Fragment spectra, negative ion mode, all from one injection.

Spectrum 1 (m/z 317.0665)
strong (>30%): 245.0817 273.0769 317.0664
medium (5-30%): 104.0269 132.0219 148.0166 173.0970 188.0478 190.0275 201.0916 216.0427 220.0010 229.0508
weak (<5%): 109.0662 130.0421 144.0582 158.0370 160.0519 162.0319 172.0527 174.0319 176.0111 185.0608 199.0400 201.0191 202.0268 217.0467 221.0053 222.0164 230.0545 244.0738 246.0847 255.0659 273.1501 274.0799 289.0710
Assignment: Likely formula C16H14O7 ([M-H]-, ion C16H13O7-). CE 27.5.
Fragment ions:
- 317.0664 = precursor
- 273.0769 = C15H13O5- loss of CO2
- 245.0817 = C14H13O4- loss of C2O3
- 229.0508 = C13H9O4- loss of C3H4O3
- 216.0427 = C12H8O4-•
- 201.0916 = C13H13O2-
- 104.0269 = C7H4O-•

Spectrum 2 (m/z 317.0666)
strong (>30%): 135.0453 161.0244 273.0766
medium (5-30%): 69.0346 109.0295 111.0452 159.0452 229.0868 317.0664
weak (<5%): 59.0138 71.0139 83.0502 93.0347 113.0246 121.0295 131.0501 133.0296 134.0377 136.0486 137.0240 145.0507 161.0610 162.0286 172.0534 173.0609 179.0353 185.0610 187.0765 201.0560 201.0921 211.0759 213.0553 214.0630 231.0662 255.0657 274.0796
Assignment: Likely formula C16H14O7 ([M-H]-, ion C16H13O7-). CE 27.5.
Fragment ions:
- 317.0664 = precursor
- 273.0766 = C15H13O5- loss of CO2
- 229.0868 = C14H13O3- loss of C2O4
- 161.0244 = C9H5O3-
- 159.0452 = C10H7O2-
- 135.0453 = C8H7O2-
- 133.0296 = C8H5O2-
- 111.0452 = C6H7O2-
- 109.0295 = C6H5O2-
- 69.0346 = C4H5O-

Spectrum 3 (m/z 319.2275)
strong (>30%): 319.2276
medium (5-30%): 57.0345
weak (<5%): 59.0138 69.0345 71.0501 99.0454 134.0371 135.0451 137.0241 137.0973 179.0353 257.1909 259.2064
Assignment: The ion is C20H31O3-. CE 27.5.
Fragment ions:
- 319.2276 = precursor
- 259.2064 = C18H27O- loss of C2H4O2
- 257.1909 = C18H25O- loss of C2H6O2
- 137.0973 = C9H13O-
- 137.0241 = C7H5O3-
- 135.0451 = C8H7O2-
- 99.0454 = C5H7O2-
- 71.0501 = C4H7O-
- 69.0345 = C4H5O-
- 59.0138 = C2H3O2-
- 57.0345 = C3H5O-

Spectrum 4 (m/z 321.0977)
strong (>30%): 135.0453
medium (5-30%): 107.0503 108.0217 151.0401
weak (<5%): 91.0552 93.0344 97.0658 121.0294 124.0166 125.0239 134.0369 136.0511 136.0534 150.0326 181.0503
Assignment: Likely formula C16H18O7 ([M-H]-, ion C16H17O7-). CE 27.5.
Fragment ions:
- 151.0401 = C8H7O3-
- 135.0453 = C8H7O2-
- 107.0503 = C7H7O-
- 91.0552 = C7H7-

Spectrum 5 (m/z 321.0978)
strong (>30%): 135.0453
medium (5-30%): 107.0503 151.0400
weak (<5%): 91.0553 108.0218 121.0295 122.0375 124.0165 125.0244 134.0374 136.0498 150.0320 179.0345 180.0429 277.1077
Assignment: Likely formula C16H18O7 ([M-H]-, ion C16H17O7-). CE 27.5.
Fragment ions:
- 151.0400 = C8H7O3-
- 135.0453 = C8H7O2-
- 107.0503 = C7H7O-
- 91.0553 = C7H7-

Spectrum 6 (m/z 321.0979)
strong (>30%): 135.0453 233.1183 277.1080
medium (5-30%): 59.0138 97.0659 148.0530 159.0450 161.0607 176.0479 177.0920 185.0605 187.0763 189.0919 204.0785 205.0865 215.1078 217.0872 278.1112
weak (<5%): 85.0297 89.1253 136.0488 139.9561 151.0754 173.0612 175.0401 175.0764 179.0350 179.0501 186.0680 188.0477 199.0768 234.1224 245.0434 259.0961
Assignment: Likely formula C16H18O7 ([M-H]-, ion C16H17O7-). CE 27.5.
Fragment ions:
- 277.1080 = C15H17O5- loss of CO2
- 233.1183 = C14H17O3- loss of C2O4
- 217.0872 = C13H13O3-
- 215.1078 = C14H15O2-
- 205.0865 = C12H13O3-
- 189.0919 = C12H13O2-
- 187.0763 = C12H11O2-
- 185.0605 = C12H9O2-
- 179.0350 = C9H7O4-
- 177.0920 = C11H13O2-
- 161.0607 = C10H9O2-
- 159.0450 = C10H7O2-
- 148.0530 = C9H8O2-•
- 135.0453 = C8H7O2-
- 97.0659 = C6H9O-
- 85.0297 = C4H5O2-
- 59.0138 = C2H3O2-

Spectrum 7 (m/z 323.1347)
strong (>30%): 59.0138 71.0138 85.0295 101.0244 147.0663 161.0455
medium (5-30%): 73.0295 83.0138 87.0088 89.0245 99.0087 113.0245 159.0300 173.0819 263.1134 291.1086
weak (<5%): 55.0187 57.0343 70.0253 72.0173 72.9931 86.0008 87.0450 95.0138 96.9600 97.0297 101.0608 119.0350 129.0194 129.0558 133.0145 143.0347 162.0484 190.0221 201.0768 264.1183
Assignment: The ion is C13H23O9-. CE 27.5.
Fragment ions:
- 291.1086 = C12H19O8- loss of CH4O
- 263.1134 = C11H19O7- loss of C2H4O2
- 173.0819 = C8H13O4-
- 161.0455 = C6H9O5-
- 159.0300 = C6H7O5-
- 147.0663 = C6H11O4-
- 129.0558 = C6H9O3-
- 113.0245 = C5H5O3-
- 101.0244 = C4H5O3-
- 99.0087 = C4H3O3-
- 95.0138 = C5H3O2-
- 89.0245 = C3H5O3-
- 87.0088 = C3H3O3-
- 85.0295 = C4H5O2-
- 83.0138 = C4H3O2-
- 73.0295 = C3H5O2-
- 71.0138 = C3H3O2-
- 59.0138 = C2H3O2-
- 55.0187 = C3H3O-

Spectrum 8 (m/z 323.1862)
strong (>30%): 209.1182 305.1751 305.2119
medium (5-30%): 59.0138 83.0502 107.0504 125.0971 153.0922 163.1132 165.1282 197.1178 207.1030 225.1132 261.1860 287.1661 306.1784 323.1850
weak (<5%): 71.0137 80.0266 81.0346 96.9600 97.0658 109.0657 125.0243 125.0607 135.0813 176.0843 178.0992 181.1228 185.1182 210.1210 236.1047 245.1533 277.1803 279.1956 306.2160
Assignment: Likely formula C18H28O5 ([M-H]-, ion C18H27O5-). CE 27.5.
Chance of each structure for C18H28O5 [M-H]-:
- CCC=CCC1(O)C(=O)C=CC1(O)CCCCCCCC(=O)O (in silico): 0.13
- something else: 0.87
Fragment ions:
- 323.1850 = precursor
- 287.1661 = C18H23O3- loss of 2 H2O
- 261.1860 = C17H25O2- loss of CH2O3
- 225.1132 = C12H17O4- loss of C6H10O
- 209.1182 = C12H17O3-
- 207.1030 = C12H15O3-
- 197.1178 = C11H17O3-
- 185.1182 = C10H17O3-
- 165.1282 = C11H17O-
- 163.1132 = C11H15O-
- 153.0922 = C9H13O2-
- 135.0813 = C9H11O-
- 125.0971 = C8H13O-
- 107.0504 = C7H7O-
- 83.0502 = C5H7O-
- 59.0138 = C2H3O2-

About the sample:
Organism listed for the study: Adiantum capillus-veneris
Instrument: Q Exactive
Data set: Reference metabolome of Adiantum capillus-veneris, several tissues, redundant spectra removed
